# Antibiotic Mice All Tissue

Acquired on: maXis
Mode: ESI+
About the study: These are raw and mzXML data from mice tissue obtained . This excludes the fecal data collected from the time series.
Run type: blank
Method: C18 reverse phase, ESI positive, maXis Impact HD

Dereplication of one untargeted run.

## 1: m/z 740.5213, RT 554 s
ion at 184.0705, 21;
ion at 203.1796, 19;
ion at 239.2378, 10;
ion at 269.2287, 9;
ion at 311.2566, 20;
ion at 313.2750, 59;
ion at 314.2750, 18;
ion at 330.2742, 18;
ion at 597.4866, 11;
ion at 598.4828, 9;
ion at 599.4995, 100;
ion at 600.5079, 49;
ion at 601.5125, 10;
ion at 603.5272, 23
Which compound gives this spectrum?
Composition C41H75NO8P+; not identified further. Class: Glycerophospholipids. (p = 1.00).
Peak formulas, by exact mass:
- 600.5079 C35H71NO4P+ loss of C6H4O4
- 599.4995 C39H67O4+ loss of C2H8NO4P
- 311.2566 C19H35O3+
- 239.2378 C16H31O+
- 203.1796 C15H23+

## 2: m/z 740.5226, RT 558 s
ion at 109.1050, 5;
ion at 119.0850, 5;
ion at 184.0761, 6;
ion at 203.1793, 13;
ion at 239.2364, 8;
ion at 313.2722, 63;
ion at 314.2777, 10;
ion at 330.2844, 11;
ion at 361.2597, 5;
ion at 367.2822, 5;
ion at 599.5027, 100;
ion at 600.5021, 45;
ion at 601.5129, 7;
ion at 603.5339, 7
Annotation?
Composition C41H75NO8P+; not identified further. (p = 1.00).
Peak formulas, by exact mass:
- 603.5339 C39H71O4+ loss of C2H4NO4P
- 599.5027 C39H67O4+ loss of C2H8NO4P
- 367.2822 C22H39O4+
- 313.2722 C19H37O3+
- 239.2364 C16H31O+
- 203.1793 C15H23+
- 119.0850 C9H11+

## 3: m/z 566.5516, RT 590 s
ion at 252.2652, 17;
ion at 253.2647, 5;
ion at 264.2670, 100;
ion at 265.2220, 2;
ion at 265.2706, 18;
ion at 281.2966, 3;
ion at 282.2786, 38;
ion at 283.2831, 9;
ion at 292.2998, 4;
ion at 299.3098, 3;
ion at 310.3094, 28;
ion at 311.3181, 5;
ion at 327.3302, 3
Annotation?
Level 3: Cer 18:1;O2/18:0 | C36H71NO3 | [M+H]+.
Peak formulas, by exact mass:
- 310.3094 C20H40NO+
- 282.2786 C18H36NO+
- 264.2670 C18H34N+

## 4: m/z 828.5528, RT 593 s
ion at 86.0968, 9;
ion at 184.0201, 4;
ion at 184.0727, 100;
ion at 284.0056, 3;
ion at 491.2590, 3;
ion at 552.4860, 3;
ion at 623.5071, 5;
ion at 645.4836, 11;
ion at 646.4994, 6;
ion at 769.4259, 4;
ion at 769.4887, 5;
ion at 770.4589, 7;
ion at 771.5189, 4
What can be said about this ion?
Fragments are those of a phosphatidylcholine. Mass fits PC 40:9, C48H78NO8P, as [M+H]+.
Peak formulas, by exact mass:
- 86.0968 C5H12N+

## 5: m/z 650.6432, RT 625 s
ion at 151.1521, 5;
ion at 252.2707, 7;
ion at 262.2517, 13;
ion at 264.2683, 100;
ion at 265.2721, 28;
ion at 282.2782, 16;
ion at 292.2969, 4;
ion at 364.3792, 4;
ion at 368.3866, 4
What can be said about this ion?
ceramide; Cer 18:1;O2/24:0; C42H83NO3; [M+H]+.
Peak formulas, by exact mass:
- 368.3866 C24H50NO+
- 282.2782 C18H36NO+
- 264.2683 C18H34N+
- 262.2517 C18H32N+

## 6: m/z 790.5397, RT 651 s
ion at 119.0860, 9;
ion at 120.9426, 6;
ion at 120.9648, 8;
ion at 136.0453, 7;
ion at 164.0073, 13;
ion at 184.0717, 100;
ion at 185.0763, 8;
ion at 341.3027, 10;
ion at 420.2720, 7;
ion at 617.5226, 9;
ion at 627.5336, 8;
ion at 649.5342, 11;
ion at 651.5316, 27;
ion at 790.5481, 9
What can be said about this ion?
Best ion formula, uncertain: C45H77NO8P+. Class: Glycerophospholipids. (p = 0.76).
Peak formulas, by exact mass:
- 651.5316 C43H71O4+ loss of C2H6NO4P
- 627.5336 C41H71O4+ loss of C4H6NO4P
- 420.2720 C24H38NO5+
- 341.3027 C21H41O3+
- 119.0860 C9H11+

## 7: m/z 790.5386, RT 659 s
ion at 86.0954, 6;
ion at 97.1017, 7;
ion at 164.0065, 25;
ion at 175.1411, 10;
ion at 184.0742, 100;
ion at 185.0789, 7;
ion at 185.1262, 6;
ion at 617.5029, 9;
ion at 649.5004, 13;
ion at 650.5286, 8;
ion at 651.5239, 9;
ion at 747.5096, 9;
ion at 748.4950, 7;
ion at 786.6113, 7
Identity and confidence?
Composition C45H77NO8P+; not identified further. Class: Glycerophospholipids. (p = 1.00).
Peak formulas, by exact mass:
- 748.4950 C42H71NO8P+ loss of C3H6
- 650.5286 C39H73NO4P+ loss of C6H4O4
- 617.5029 C39H70O3P+ loss of C6H7NO5
- 97.1017 C7H13+
- 86.0954 C5H12N+

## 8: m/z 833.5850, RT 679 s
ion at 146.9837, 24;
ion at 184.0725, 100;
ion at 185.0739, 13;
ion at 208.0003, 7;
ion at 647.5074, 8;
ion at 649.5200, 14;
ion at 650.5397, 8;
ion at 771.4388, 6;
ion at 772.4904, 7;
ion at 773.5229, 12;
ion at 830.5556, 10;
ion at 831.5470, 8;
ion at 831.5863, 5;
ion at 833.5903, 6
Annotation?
Not annotated.

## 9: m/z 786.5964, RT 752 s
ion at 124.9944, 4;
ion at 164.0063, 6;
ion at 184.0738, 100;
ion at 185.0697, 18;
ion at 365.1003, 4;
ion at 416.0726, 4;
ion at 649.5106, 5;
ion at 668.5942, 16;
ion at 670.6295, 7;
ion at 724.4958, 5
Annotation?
PC 36:2, C44H84NO8P, [M+H]+; phosphatidylcholine by its class-specific fragments.
Peak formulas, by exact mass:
- 649.5106 C36H74O7P+ loss of C8H11NO

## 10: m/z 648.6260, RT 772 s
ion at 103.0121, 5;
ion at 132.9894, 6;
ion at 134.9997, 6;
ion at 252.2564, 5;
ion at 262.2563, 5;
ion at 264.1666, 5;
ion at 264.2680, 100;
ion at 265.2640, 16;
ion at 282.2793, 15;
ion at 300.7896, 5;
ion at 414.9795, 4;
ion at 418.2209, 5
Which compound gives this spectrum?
Head-group and chain ions give ceramide: Cer 18:1;O2/24:1, C42H81NO3, [M+H]+.
Peak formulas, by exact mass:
- 282.2793 C18H36NO+
- 264.2680 C18H34N+
